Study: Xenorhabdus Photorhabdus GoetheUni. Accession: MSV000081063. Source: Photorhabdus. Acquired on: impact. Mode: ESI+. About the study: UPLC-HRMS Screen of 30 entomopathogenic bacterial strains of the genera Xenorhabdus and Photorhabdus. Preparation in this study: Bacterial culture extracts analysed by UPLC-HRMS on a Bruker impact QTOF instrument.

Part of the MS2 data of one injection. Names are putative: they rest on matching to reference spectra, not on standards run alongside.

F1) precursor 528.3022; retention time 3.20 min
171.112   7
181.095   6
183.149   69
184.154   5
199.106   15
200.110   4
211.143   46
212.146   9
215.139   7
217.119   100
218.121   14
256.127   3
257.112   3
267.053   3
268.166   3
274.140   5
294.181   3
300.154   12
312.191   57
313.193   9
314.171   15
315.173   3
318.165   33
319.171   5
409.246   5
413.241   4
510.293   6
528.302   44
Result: Ion C24H42N5O8+, likely [M+H]+ of C24H41N5O8; structure open.
Ranked candidates for C24H41N5O8 [M+H]+: 13% CC(C)CC(NC(=O)C1CCCN1)C(=O)NC(C(=O)N1CCCC1C(=O)NC(C(=O)O)C(C)O)C(C)O (in silico) | 5% CCC(C)C(NC(=O)C1CCCN1)C(=O)NC(C(=O)N1CCCC1C(=O)NC(C(=O)O)C(C)O)C(C)O (in silico) | 82% something else
Peak formulas, by exact mass: m/z 528.302 precursor | m/z 510.293 C24H40N5O7+ | m/z 314.171 C14H24N3O5+ | m/z 312.191 C15H26N3O4+ | m/z 300.154 C13H22N3O5+ | m/z 211.143 C11H19N2O2+ | m/z 199.106 C9H15N2O3+ | m/z 183.149 C10H19N2O+ | m/z 181.095 C9H13N2O2+ | m/z 171.112 C8H15N2O2+

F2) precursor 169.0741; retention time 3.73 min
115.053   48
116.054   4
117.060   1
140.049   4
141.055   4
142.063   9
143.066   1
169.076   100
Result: [M+H]+ of Norharman (C11H8N2); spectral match. c1ccc2c(c1)[nH]c1cnccc12 The isomer Carboline (c1ccc2c(c1)[nH]c1ncccc12) fits about as well.
Peak formulas, by exact mass: m/z 169.076 precursor | m/z 142.063 C10H8N+ | m/z 140.049 C10H6N+ | m/z 115.053 C9H7+

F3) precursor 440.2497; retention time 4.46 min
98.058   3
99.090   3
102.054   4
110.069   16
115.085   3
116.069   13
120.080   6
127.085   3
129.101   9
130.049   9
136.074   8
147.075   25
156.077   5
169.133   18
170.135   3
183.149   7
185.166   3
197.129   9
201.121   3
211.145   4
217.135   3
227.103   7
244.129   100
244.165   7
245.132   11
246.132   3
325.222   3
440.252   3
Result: Ion C20H34N5O6+, likely [M+H]+ of C20H33N5O6; structure open.
Ranked candidates for C20H33N5O6 [M+H]+: 21% CC(C)C(NC(=O)C1CCCN1)C(=O)N1CCCC1C(=O)NC(CCC(N)=O)C(=O)O (in silico) | 79% something else
Peak formulas, by exact mass: m/z 211.145 C16H19+ | m/z 197.129 C15H17+ | m/z 183.149 C10H19N2O+ | m/z 169.133 C9H17N2O+ | m/z 147.075 C5H11N2O3+ | m/z 136.074 C8H10NO+ | m/z 130.049 C5H8NO3+ | m/z 129.101 C6H13N2O+ | m/z 120.080 C8H10N+ | m/z 116.069 C5H10NO2+ | m/z 110.069 C5H8N3+

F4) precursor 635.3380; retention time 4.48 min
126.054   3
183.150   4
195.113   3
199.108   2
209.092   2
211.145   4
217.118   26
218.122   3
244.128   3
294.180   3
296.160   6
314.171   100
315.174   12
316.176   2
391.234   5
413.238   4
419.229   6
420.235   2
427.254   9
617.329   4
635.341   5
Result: Ion C30H47N6O9+, likely [M+H]+ of C30H46N6O9; structure open. Likely class: Polypeptides.
Ranked candidates for C30H46N6O9 [M+H]+: 13% CC(C)CC(NC(=O)C1CCCN1C(=O)C1CCC(=O)N1)C(=O)N1CCCC1C(=O)N1CCCC1C(=O)NC(C(=O)O)C(C)O (in silico) | 3% CCC(C)C(NC(=O)C1CCCN1C(=O)C1CCC(=O)N1)C(=O)N1CCCC1C(=O)N1CCCC1C(=O)NC(C(=O)O)C(C)O (in silico) | 84% something else
Peak formulas, by exact mass: m/z 635.341 precursor | m/z 419.229 C21H31N4O5+

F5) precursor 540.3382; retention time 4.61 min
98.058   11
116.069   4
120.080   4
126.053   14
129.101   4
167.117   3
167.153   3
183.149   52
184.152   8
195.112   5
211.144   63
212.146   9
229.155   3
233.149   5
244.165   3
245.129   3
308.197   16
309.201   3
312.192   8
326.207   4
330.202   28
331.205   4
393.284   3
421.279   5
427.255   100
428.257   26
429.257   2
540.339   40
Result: Ion C26H46N5O7+, likely [M+H]+ of C26H45N5O7; structure open.
Ranked candidates for C26H45N5O7 [M+H]+: 46% CCC(C)C(N)C(=O)N1CCCC1C(=O)N1CCCC1C(=O)NC(CC(C)C)C(=O)NC(C(=O)O)C(C)O | 4% CCC(C)C(N)C(=O)N1CCCC1C(=O)N1CCCC1C(=O)NC(C(=O)NC(C(=O)O)C(C)O)C(C)CC (in silico) | 3% CC(C)CC(N)C(=O)N1CCCC1C(=O)N1CCCC1C(=O)NC(CC(C)C)C(=O)NC(C(=O)O)C(C)O (in silico) | 47% something else
Peak formulas, by exact mass: m/z 540.339 precursor | m/z 421.279 C22H37N4O4+ | m/z 326.207 C16H28N3O4+ | m/z 312.192 C15H26N3O4+ | m/z 308.197 C16H26N3O3+ | m/z 211.144 C11H19N2O2+ | m/z 195.112 C10H15N2O2+ | m/z 183.149 C10H19N2O+ | m/z 126.053 C6H8NO2+ | m/z 120.080 C8H10N+ | m/z 98.058 C5H8NO+

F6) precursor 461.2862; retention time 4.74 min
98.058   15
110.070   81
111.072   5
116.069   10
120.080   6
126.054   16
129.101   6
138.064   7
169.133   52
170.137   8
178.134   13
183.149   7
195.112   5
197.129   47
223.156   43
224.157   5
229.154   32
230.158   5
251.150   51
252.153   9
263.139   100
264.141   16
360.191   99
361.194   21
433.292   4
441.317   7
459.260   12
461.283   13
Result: No annotation.

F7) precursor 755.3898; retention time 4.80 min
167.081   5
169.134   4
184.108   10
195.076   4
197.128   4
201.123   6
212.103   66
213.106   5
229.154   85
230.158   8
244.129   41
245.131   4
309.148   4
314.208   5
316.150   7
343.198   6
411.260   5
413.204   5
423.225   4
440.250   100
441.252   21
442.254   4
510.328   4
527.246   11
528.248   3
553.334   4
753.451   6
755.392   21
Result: Ion C33H55N8O12+, likely [M+H]+ of C33H54N8O12; structure open.
Peak formulas, by exact mass: m/z 755.392 precursor | m/z 201.123 C9H17N2O3+ | m/z 167.081 C8H11N2O2+

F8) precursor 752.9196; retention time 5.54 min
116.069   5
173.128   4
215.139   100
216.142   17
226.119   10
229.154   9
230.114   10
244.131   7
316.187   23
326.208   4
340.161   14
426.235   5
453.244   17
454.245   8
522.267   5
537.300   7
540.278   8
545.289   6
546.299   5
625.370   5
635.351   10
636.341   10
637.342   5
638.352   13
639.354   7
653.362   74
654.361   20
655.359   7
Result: No confident match or formula.

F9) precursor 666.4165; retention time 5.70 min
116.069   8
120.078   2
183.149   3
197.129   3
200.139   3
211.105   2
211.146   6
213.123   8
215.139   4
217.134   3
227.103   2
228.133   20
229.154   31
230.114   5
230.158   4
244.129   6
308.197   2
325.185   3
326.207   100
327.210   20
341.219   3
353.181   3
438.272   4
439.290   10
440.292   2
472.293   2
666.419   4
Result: Ion C32H56N7O8+, likely [M+H]+ of C32H55N7O8; structure open.
Peak formulas, by exact mass: m/z 666.419 precursor | m/z 228.133 C10H18N3O3+ | m/z 213.123 C10H17N2O3+ | m/z 211.146 C16H19+

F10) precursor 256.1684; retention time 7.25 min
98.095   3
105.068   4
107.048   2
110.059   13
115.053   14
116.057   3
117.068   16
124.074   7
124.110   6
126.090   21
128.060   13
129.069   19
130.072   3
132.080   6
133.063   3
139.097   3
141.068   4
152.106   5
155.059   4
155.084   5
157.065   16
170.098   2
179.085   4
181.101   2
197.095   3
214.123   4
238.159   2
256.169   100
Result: Ion formula C17H22NO+; adduct and structure open.
Peak formulas, by exact mass: m/z 256.169 precursor | m/z 238.159 C17H20N+ | m/z 197.095 C14H13O+ | m/z 181.101 C14H13+ | m/z 179.085 C14H11+ | m/z 157.065 C11H9O+ | m/z 155.084 C12H11+ | m/z 152.106 C9H14NO+ | m/z 141.068 C11H9+ | m/z 133.063 C9H9O+ | m/z 132.080 C9H10N+ | m/z 129.069 C10H9+ | m/z 126.090 C7H12NO+ | m/z 124.110 C8H14N+ | m/z 124.074 C7H10NO+ | m/z 117.068 C9H9+ | m/z 115.053 C9H7+ | m/z 110.059 C6H8NO+ | m/z 107.048 C7H7O+ | m/z 105.068 C8H9+ | m/z 98.095 C6H12N+

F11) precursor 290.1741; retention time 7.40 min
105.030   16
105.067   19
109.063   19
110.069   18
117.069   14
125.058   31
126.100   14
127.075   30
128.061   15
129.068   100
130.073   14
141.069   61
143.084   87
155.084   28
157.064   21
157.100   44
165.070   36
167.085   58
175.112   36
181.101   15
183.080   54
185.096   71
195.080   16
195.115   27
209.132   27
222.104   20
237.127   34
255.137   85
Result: Ion C17H24NO3+, likely [M+NH4]+ of C17H20O3; structure open.
Peak formulas, by exact mass: m/z 255.137 C17H19O2+ | m/z 237.127 C17H17O+ | m/z 209.132 C16H17+ | m/z 195.115 C15H15+ | m/z 195.080 C14H11O+ | m/z 185.096 C13H13O+ | m/z 181.101 C14H13+ | m/z 175.112 C12H15O+ | m/z 157.100 C12H13+ | m/z 157.064 C11H9O+ | m/z 155.084 C12H11+ | m/z 143.084 C11H11+ | m/z 141.069 C11H9+ | m/z 129.068 C10H9+ | m/z 127.075 C7H11O2+ | m/z 125.058 C7H9O2+ | m/z 117.069 C9H9+ | m/z 109.063 C7H9O+ | m/z 105.067 C8H9+

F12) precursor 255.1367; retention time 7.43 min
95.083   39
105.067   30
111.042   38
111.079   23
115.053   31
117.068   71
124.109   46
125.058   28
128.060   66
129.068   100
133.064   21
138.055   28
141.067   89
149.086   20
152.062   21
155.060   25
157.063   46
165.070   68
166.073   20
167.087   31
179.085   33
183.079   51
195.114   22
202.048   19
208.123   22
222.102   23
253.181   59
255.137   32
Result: Ion formula C17H19O2+; adduct and structure open.
Peak formulas, by exact mass: m/z 255.137 precursor | m/z 195.114 C15H15+ | m/z 183.079 C13H11O+ | m/z 179.085 C14H11+ | m/z 165.070 C13H9+ | m/z 157.063 C11H9O+ | m/z 141.067 C11H9+ | m/z 133.064 C9H9O+ | m/z 129.068 C10H9+ | m/z 125.058 C7H9O2+ | m/z 117.068 C9H9+ | m/z 115.053 C9H7+ | m/z 111.079 C7H11O+ | m/z 111.042 C6H7O2+ | m/z 95.083 C7H11+

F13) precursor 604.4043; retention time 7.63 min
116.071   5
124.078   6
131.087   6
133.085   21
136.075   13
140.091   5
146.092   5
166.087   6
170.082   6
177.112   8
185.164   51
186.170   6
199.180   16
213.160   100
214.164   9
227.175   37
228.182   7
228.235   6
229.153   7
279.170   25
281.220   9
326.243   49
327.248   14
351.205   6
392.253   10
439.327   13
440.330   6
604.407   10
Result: Ion C32H54N5O6+, likely [M+H]+ of C32H53N5O6; structure open.
Peak formulas, by exact mass: m/z 604.407 precursor | m/z 392.253 C21H34N3O4+ | m/z 281.220 C16H29N2O2+ | m/z 229.153 C11H21N2O3+ | m/z 227.175 C12H23N2O2+ | m/z 199.180 C11H23N2O+ | m/z 185.164 C10H21N2O+ | m/z 146.092 C5H12N3O2+ | m/z 140.091 C5H10N5+ | m/z 136.075 C8H10NO+ | m/z 116.071 C5H10NO2+

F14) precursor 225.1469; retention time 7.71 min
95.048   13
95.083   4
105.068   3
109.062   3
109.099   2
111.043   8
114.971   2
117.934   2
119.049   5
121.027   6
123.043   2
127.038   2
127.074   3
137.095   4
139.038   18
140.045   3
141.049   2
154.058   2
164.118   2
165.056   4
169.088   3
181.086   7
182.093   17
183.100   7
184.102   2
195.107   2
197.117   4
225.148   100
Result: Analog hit: Photopyrone A | CCCCCCc1c(O)cc(CC(C)C)oc1=O | [M+H]+ | delta -28.0313 | -C2H4. That gives C13H20O3 ([M+H]+). Treat the relationship as a lead only.
Peak formulas, by exact mass: m/z 225.148 precursor | m/z 197.117 C11H17O3+ | m/z 183.100 C10H15O3+ | m/z 181.086 C10H13O3+ | m/z 139.038 C7H7O3+ | m/z 127.074 C7H11O2+ | m/z 127.038 C6H7O3+ | m/z 123.043 C7H7O2+ | m/z 121.027 C7H5O2+ | m/z 111.043 C6H7O2+ | m/z 109.099 C8H13+ | m/z 109.062 C7H9O+ | m/z 105.068 C8H9+ | m/z 95.083 C7H11+ | m/z 95.048 C6H7O+

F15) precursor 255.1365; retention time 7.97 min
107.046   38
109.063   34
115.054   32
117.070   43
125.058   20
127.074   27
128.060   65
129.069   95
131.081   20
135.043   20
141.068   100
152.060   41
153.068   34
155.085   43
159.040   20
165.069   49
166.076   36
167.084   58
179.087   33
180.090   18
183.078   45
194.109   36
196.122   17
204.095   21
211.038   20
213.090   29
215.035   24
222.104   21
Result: Ion formula C17H19O2+; adduct and structure open.
Peak formulas, by exact mass: m/z 213.090 C14H13O2+ | m/z 183.078 C13H11O+ | m/z 167.084 C13H11+ | m/z 165.069 C13H9+ | m/z 155.085 C12H11+ | m/z 153.068 C12H9+ | m/z 141.068 C11H9+ | m/z 135.043 C8H7O2+ | m/z 129.069 C10H9+ | m/z 127.074 C7H11O2+ | m/z 125.058 C7H9O2+ | m/z 117.070 C9H9+ | m/z 115.054 C9H7+ | m/z 109.063 C7H9O+

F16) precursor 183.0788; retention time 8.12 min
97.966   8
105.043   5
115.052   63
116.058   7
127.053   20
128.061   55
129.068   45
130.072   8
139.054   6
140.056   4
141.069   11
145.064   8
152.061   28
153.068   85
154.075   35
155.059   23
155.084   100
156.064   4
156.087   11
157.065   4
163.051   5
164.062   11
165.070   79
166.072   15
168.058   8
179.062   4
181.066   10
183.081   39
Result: Ion formula C13H11O+; adduct and structure open.
Peak formulas, by exact mass: m/z 183.081 precursor | m/z 165.070 C13H9+ | m/z 155.084 C12H11+ | m/z 153.068 C12H9+ | m/z 145.064 C10H9O+ | m/z 141.069 C11H9+ | m/z 139.054 C11H7+ | m/z 129.068 C10H9+ | m/z 127.053 C10H7+ | m/z 115.052 C9H7+

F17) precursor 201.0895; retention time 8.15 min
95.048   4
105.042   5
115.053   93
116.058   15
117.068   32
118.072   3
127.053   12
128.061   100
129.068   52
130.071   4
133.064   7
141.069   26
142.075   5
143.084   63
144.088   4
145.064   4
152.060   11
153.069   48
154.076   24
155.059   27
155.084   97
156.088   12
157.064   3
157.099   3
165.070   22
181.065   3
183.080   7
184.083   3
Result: Ion formula C13H13O2+; adduct and structure open. This ion alone may not settle the call.
Peak formulas, by exact mass: m/z 183.080 C13H11O+ | m/z 165.070 C13H9+ | m/z 155.084 C12H11+ | m/z 153.069 C12H9+ | m/z 143.084 C11H11+ | m/z 141.069 C11H9+ | m/z 133.064 C9H9O+ | m/z 129.068 C10H9+ | m/z 127.053 C10H7+ | m/z 117.068 C9H9+ | m/z 115.053 C9H7+ | m/z 95.048 C6H7O+

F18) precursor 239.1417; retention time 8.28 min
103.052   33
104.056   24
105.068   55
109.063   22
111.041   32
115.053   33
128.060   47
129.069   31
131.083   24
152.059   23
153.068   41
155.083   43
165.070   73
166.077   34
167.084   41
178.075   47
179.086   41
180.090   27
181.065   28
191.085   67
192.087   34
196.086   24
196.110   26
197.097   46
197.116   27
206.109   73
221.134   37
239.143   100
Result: Tentative composition C17H19O+.
Peak formulas, by exact mass: m/z 239.143 precursor | m/z 197.097 C14H13O+ | m/z 191.085 C15H11+ | m/z 181.065 C13H9O+ | m/z 167.084 C13H11+ | m/z 165.070 C13H9+ | m/z 155.083 C12H11+ | m/z 153.068 C12H9+ | m/z 131.083 C10H11+ | m/z 129.069 C10H9+ | m/z 115.053 C9H7+ | m/z 109.063 C7H9O+ | m/z 105.068 C8H9+ | m/z 103.052 C8H7+

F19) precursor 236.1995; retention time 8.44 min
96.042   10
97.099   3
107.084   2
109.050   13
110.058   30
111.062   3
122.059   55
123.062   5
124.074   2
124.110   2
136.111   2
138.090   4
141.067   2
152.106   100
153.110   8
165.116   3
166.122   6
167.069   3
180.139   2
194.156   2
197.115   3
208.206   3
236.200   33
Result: Ion C15H26NO+, likely [M+H]+ of C15H25NO; structure open.
Peak formulas, by exact mass: m/z 236.200 precursor | m/z 166.122 C10H16NO+ | m/z 152.106 C9H14NO+ | m/z 122.059 C7H8NO+ | m/z 110.058 C6H8NO+ | m/z 96.042 C5H6NO+

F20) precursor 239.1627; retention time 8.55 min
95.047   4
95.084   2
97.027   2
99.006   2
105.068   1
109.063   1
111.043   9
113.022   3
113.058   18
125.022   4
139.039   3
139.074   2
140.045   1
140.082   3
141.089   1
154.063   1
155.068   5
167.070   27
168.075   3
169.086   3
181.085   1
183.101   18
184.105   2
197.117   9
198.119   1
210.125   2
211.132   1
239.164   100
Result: Level 3: related to the [M+H]+ ion of Photopyrone A, CCCCCCc1c(O)cc(CC(C)C)oc1=O, with -CH2 (-14.0157 Da). Likely C14H22O3, observed as [M+H]+. Likely change: one CH2 fewer (demethylated form or lower homolog). The link is tentative.
Peak formulas, by exact mass: m/z 239.164 precursor | m/z 211.132 C12H19O3+ | m/z 197.117 C11H17O3+ | m/z 183.101 C10H15O3+ | m/z 181.085 C10H13O3+ | m/z 169.086 C9H13O3+ | m/z 167.070 C9H11O3+ | m/z 155.068 C8H11O3+ | m/z 139.074 C8H11O2+ | m/z 139.039 C7H7O3+ | m/z 125.022 C6H5O3+ | m/z 113.058 C6H9O2+ | m/z 113.022 C5H5O3+ | m/z 111.043 C6H7O2+ | m/z 109.063 C7H9O+ | m/z 105.068 C8H9+ | m/z 99.006 C4H3O3+ | m/z 97.027 C5H5O2+ | m/z 95.084 C7H11+ | m/z 95.047 C6H7O+

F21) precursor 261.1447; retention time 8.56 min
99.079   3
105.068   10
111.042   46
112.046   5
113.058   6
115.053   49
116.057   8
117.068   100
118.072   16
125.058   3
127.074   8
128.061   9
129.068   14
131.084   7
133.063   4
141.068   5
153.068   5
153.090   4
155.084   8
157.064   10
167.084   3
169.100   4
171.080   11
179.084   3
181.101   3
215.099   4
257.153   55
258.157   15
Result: Ion C14H22NaO3+, likely [M+Na]+ of C14H22O3; structure open. This ion alone may not settle the call.
Peak formulas, by exact mass: m/z 169.100 C13H13+ | m/z 155.084 C12H11+ | m/z 153.090 C9H13O2+ | m/z 141.068 C11H9+ | m/z 133.063 C9H9O+ | m/z 131.084 C10H11+

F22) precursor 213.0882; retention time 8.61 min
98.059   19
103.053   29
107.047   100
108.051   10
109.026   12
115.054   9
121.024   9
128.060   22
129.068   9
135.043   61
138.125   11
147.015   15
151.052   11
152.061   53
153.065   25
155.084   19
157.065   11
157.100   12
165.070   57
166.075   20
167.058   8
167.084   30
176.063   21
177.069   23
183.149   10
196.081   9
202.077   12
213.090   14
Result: Ion formula C14H13O2+; adduct and structure open.
Peak formulas, by exact mass: m/z 213.090 precursor | m/z 177.069 C14H9+ | m/z 167.084 C13H11+ | m/z 165.070 C13H9+ | m/z 157.100 C12H13+ | m/z 157.065 C11H9O+ | m/z 155.084 C12H11+ | m/z 151.052 C12H7+ | m/z 135.043 C8H7O2+ | m/z 129.068 C10H9+ | m/z 115.054 C9H7+ | m/z 107.047 C7H7O+ | m/z 103.053 C8H7+
